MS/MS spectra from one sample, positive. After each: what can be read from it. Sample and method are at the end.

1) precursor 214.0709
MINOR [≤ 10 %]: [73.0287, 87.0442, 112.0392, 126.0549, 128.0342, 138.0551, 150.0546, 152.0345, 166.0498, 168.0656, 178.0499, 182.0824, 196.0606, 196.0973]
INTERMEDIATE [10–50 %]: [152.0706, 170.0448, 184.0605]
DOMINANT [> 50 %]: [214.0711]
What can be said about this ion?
Composition C9H12NO5+; not identified further. (p = 0.99). tR 0.4 min.
Annotated peaks: 214.0711 C9H12NO5+ precursor | 196.0606 C9H10NO4+ (loss of H2O) | 184.0605 C8H10NO4+ (loss of CH2O) | 178.0499 C9H8NO3+ (loss of 2 H2O) | 170.0448 C7H8NO4+ (loss of C2H4O) | 168.0656 C8H10NO3+ (loss of CH2O2) | 166.0498 C8H8NO3+ (loss of CH4O2) | 152.0706 C8H10NO2+ (loss of CH2O3) | 152.0345 C7H6NO3+ (loss of C2H6O2) | 150.0546 C8H8NO2+ (loss of CH2O2 + H2O) | 138.0551 C7H8NO2+ (loss of C2H4O3) | 128.0342 C5H6NO3+ (loss of C4H6O2) | 126.0549 C6H8NO2+ (loss of C3H4O3) | 112.0392 C5H6NO2+ | 87.0442 C4H7O2+ | 73.0287 C3H5O2+

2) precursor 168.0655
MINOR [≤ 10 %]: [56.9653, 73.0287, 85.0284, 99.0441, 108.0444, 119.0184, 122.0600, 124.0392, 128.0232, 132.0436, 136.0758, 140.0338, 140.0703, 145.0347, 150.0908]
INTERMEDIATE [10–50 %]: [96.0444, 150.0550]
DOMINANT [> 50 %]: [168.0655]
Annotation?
Composition C8H10NO3+; not identified further. (p = 0.98). tR 0.4 min.
Annotated peaks: 168.0655 C8H10NO3+ precursor | 150.0550 C8H8NO2+ (loss of H2O) | 140.0703 C7H10NO2+ (loss of CO) | 140.0338 C6H6NO3+ (loss of C2H4) | 132.0436 C8H6NO+ (loss of 2 H2O) | 124.0392 C6H6NO2+ (loss of C2H4O) | 122.0600 C7H8NO+ (loss of CH2O2) | 108.0444 C6H6NO+ (loss of C2H4O2) | 99.0441 C5H7O2+ (loss of C3H3NO) | 96.0444 C5H6NO+ (loss of C3H4O2) | 85.0284 C4H5O2+ (loss of C4H5NO) | 73.0287 C3H5O2+ (loss of C5H5NO)

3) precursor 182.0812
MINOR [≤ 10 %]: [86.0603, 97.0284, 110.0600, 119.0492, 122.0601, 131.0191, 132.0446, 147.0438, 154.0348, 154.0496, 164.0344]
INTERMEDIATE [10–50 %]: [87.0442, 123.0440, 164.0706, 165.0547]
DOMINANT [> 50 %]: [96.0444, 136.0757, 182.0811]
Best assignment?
Composition C9H12NO3+; not identified further. (p = 1.00). tR 0.4 min.
Annotated peaks: 182.0811 C9H12NO3+ precursor | 165.0547 C9H9O3+ (loss of NH3) | 164.0706 C9H10NO2+ (loss of H2O) | 154.0496 C7H8NO3+ (loss of C2H4) | 147.0438 C9H7O2+ (loss of H2O + NH3) | 136.0757 C8H10NO+ (loss of CH2O2) | 132.0446 C8H6NO+ (loss of CH6O2) | 123.0440 C7H7O2+ (loss of C2H5NO) | 122.0601 C7H8NO+ (loss of C2H4O2) | 119.0492 C8H7O+ (loss of CH5NO2) | 110.0600 C6H8NO+ (loss of C3H4O2) | 97.0284 C5H5O2+ (loss of C4H7NO) | 96.0444 C5H6NO+ (loss of C4H6O2) | 87.0442 C4H7O2+ (loss of C5H5NO) | 86.0603 C4H8NO+ (loss of C5H4O2)

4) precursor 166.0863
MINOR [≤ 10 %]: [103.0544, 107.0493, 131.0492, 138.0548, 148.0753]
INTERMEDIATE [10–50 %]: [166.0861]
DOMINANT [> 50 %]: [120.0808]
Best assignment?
[M+H]+, C9H11NO2, c1ccc(CC(N)C(=O)O)cc1, Phenylalanine [level 2] Isomers are not excluded. tR 0.4 min.
Annotated peaks: 166.0861 C9H12NO2+ precursor | 131.0492 C9H7O+ (loss of H2O + NH3) | 120.0808 C8H10N+ (loss of CH2O2) | 107.0493 C7H7O+ (loss of C2H5NO) | 103.0544 C8H7+ (loss of CH5NO2)

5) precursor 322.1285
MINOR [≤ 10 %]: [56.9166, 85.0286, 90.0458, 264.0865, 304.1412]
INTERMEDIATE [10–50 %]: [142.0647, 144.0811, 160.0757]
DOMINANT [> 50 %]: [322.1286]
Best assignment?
C16H20NO6+; most likely C16H19NO6 as [M+H]+. No structure assigned. (p = 0.90). tR 0.4 min.
Ranked candidates for C16H19NO6 [M+H]+: 10% OCC1OC(OCc2ccc3cccnc3c2)C(O)C(O)C1O (in silico) | 90% other
Annotated peaks: 322.1286 C16H20NO6+ precursor | 264.0865 C13H14NO5+ (loss of C3H6O) | 160.0757 C10H10NO+ | 144.0811 C10H10N+ | 142.0647 C10H8N+ | 90.0458 C7H6+• | 85.0286 C4H5O2+

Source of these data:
Organism: Homo sapiens
Acquired on: Q Exactive
Study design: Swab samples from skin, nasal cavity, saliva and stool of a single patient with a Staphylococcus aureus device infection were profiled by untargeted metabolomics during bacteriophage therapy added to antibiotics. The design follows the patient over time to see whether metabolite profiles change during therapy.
This injection: material: nasal cavity swab; clinical group: Staphylococcus aureus device infection; time: day 18; method: C18 reverse phase, positive ESI, Q Exactive; treatment: bacteriophage therapy with antibiotics; extract: ethanol-water (1:1)
Dataset: Bacteriophage
Repository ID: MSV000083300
